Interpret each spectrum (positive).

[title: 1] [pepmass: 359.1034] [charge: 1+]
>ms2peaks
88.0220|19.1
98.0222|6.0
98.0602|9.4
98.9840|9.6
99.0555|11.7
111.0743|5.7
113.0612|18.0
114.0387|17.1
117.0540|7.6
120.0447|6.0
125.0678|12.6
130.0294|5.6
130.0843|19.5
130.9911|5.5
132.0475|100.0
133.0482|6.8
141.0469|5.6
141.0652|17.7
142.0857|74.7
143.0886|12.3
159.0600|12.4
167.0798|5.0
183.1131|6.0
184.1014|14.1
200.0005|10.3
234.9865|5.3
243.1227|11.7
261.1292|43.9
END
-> C11H24N2O7PS+; most likely C11H23N2O7PS as [M+H]+. No structure assigned. (p = 0.90). Observed at 1.4 min.
Annotated peaks: 142.0857 = C7H12NO2+; 141.0652 = C6H9N2O2+; 132.0475 = C5H10NOS+; 130.9911 = C3H3N2O2S+; 120.0447 = C7H6NO+; 117.0540 = C5H9O3+; 99.0555 = C4H7N2O+; 98.9840 = H4O4P+; 98.0602 = C5H8NO+; 88.0220 = C3H6NS+
Chance of each structure for C11H23N2O7PS [M+H]+: Phosphopantetheine, CC(C)(COP(=O)(O)O)C(O)C(=O)NCCC(=O)NCCS 0.47; 4'-Phosphopantetheine, CC(C)(COO[PH](=O)O)C(O)C(=O)NCCC(=O)NCCS 0.06; CC(C)(CO)C(OP(=O)(O)O)C(=O)NCCC(=O)NCCS 0.04; CC(CO)(COO[PH](=O)O)CC(=O)NCCC(=O)NCCS (in silico) 0.04; not listed 0.39

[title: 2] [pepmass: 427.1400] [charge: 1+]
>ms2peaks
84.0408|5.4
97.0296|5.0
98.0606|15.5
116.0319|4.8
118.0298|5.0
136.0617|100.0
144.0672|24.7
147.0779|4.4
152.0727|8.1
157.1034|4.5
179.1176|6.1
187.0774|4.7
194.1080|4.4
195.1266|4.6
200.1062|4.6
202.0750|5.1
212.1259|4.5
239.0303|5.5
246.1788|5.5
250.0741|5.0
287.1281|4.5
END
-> C16H23N6O6S+; most likely C16H22N6O6S as [M+H]+. No structure assigned. Class: 5'-deoxyribonucleosides. (p = 0.90). Observed at 2.5 min.
Annotated peaks: 287.1281 = C10H19N6O2S+ (C6H4O4 lost); 202.0750 = C6H12N5OS+; 200.1062 = C13H14NO+; 179.1176 = C10H15N2O+; 157.1034 = C9H17S+; 152.0727 = C5H14NO2S+; 144.0672 = C9H8N2+•; 136.0617 = C5H6N5+; 98.0606 = C5H8NO+
Chance of each structure for C16H22N6O6S [M+H]+: CC(=O)NC(CCSCC1OC(n2cnc3c(N)ncnc32)C(O)C1O)C(=O)O (in silico) 0.21; not listed 0.79

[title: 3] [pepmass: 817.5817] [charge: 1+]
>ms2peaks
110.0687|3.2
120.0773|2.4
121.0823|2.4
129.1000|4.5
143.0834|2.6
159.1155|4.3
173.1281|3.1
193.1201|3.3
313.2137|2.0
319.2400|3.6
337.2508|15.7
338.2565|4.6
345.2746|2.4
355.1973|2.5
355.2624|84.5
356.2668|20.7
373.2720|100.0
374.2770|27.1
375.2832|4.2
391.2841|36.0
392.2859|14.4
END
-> The ion is C48H81O10+. (p = 1.00). Observed at 5.2 min.
Annotated peaks: 391.2841 = C24H39O4+; 373.2720 = C24H37O3+; 355.2624 = C24H35O2+; 337.2508 = C24H33O+; 159.1155 = C12H15+

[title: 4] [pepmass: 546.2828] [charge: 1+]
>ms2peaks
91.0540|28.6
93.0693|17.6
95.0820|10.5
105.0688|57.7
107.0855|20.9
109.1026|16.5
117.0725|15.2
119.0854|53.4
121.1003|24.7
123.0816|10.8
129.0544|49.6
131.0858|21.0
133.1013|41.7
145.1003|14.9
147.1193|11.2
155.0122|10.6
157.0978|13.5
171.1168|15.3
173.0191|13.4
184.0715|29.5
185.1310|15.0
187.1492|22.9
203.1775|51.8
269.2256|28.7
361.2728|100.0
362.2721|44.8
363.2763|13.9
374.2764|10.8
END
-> The ion is C26H45NO9P+. (p = 0.99). Observed at 6.3 min.
Annotated peaks: 361.2728 = C23H37O3+ (C3H8NO6P lost); 269.2256 = C20H29+; 185.1310 = C14H17+; 171.1168 = C13H15+; 145.1003 = C11H13+; 133.1013 = C10H13+; 131.0858 = C10H11+; 129.0544 = C6H9O3+; 121.1003 = C9H13+; 119.0854 = C9H11+; 107.0855 = C8H11+; 105.0688 = C8H9+; 93.0693 = C7H9+; 91.0540 = C7H7+

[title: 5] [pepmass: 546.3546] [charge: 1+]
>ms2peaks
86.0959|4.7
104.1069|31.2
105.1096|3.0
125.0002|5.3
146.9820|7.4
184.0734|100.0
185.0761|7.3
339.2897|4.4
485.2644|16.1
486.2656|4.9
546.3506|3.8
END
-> The ion is C28H53NO7P+. Class: Glycerophospholipids. (p = 1.00). Observed at 6.8 min.
Annotated peaks: 546.3506 = precursor; 125.0002 = C2H6O4P+; 104.1069 = C5H14NO+; 86.0959 = C5H12N+

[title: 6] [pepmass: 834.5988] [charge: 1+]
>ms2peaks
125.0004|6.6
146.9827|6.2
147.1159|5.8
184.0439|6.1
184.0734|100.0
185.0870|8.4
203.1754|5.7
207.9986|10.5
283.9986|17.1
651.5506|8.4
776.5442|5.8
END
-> C48H85NO8P+; most likely C48H84NO8P as [M+H]+. No structure assigned. Class: Glycerophospholipids. (p = 0.97). Observed at 10.1 min.
Annotated peaks: 147.1159 = C11H15+

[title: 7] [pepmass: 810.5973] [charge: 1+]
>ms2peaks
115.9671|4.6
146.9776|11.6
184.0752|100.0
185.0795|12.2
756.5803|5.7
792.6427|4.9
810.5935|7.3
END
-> The ion is C44H86NNaO8P+. Class: Glycerophospholipids. (p = 0.95). Observed at 11.8 min.

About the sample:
Sample origin: Mus musculus
MS platform: maXis
Background: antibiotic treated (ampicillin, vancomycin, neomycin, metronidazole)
Treatment: vehicle gavage
Health: healthy
Extract: methanol-water (7:3)
Material: liver
Method: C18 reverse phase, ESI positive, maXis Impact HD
Title: Antibiotic Mice All Tissue
Keywords: Antibiotics, Bile Acids, Mice tissue
Accession: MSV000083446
